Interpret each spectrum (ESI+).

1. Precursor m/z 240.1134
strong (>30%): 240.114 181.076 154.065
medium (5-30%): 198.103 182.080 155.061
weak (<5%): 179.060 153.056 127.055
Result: Assigned ions: 198.103 C12H12N3+, 181.076 C12H9N2+, 179.060 C12H7N2+, 155.061 C10H7N2+, 154.065 C11H8N+. Likely formula C14H13N3O ([M+H]+, ion C14H14N3O+). It comes off at 7.8 min.
Candidates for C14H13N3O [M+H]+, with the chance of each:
CC(=O)NCc1nccc2c1[nH]c1ccccc12 (in silico) 0.17
N-[3-(5-cyano-1H-indol-3-yl)prop-2-enyl]acetamide, CC(=O)NCC=Cc1c[nH]c2ccc(C#N)cc12 0.04
something else 0.79

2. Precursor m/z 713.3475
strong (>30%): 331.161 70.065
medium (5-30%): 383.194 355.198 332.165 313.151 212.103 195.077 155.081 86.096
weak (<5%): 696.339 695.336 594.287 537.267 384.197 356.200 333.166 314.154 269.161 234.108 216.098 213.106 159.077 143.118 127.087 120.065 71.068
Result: Fragments: 212.103 C9H14N3O3+, 155.081 C7H11N2O2+, 86.096 C5H12N+, 70.065 C4H8N+. Best formula C29H52N4O16 as [M+H]+; not identified further. It comes off at 7.7 min.

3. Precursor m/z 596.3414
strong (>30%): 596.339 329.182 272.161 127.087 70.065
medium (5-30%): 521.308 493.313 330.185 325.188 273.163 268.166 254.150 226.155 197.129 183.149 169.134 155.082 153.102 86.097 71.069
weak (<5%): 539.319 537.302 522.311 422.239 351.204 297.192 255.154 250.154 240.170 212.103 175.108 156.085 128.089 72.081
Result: Likely formula C27H45N7O8 ([M+H]+, ion C27H46N7O8+). Class: Polypeptides. It comes off at 7.7 min.

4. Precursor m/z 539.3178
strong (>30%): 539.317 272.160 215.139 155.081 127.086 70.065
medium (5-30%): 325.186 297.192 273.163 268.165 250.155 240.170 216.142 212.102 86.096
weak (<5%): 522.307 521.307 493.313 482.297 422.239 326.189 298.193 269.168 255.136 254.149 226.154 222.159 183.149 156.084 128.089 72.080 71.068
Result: Fragments: 215.139 C10H19N2O3+, 70.065 C4H8N+. Likely formula C25H42N6O7 ([M+H]+, ion C25H43N6O7+). Class: Polypeptides. It comes off at 7.9 min.
Candidates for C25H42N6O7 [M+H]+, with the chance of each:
CCC(C)C(NC(=O)C1CCCN1C(=O)CN)C(=O)NCC(=O)N1CCCC1C(=O)NC(C(=O)O)C(C)C 0.25
CC(C)CC(NC(=O)C1CCCN1C(=O)CN)C(=O)NCC(=O)N1CCCC1C(=O)NC(C(=O)O)C(C)C (in silico) 0.06
something else 0.69

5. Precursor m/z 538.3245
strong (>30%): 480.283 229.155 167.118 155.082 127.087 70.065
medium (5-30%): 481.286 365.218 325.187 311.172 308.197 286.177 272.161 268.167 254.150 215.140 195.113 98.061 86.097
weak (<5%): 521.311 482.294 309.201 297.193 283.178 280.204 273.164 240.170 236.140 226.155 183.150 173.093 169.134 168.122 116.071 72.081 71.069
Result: Likely formula C26H43N5O7 ([M+H]+, ion C26H44N5O7+). It comes off at 8.0 min.

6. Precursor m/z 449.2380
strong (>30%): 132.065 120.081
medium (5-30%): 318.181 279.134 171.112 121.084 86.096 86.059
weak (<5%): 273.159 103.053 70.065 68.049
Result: Fragments: 132.065 C5H10NO3+, 120.081 C8H10N+. Likely formula C22H32N4O6 ([M+H]+, ion C22H33N4O6+). Class: Carboxylic acids and derivatives. It comes off at 7.9 min.
Candidates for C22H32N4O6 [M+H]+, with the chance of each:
CC(C)CC(N)C(=O)NCC(=O)NC(Cc1ccccc1)C(=O)N1CC(O)CC1C(=O)O (in silico) 0.17
something else 0.83

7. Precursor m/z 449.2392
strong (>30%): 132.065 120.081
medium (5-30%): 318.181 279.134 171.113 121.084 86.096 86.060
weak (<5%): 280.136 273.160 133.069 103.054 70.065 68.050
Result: Likely formula C22H32N4O6 ([M+H]+, ion C22H33N4O6+). Class: Carboxylic acids and derivatives. It comes off at 7.9 min.
Candidates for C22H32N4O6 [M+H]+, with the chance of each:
CC(C)CC(N)C(=O)NCC(=O)NC(Cc1ccccc1)C(=O)N1CC(O)CC1C(=O)O (in silico) 0.17
something else 0.83

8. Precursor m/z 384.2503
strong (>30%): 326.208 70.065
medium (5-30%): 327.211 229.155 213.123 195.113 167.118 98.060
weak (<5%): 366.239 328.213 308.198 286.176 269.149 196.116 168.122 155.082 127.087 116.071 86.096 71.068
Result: Likely formula C19H33N3O5 ([M+H]+, ion C19H34N3O5+). It comes off at 7.7 min.

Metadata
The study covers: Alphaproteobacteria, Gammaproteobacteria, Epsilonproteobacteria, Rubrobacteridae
Acquired on: maXis
Extract: acetone extract of biomass
Method: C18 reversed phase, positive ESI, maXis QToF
Material: bacterial cells
Title: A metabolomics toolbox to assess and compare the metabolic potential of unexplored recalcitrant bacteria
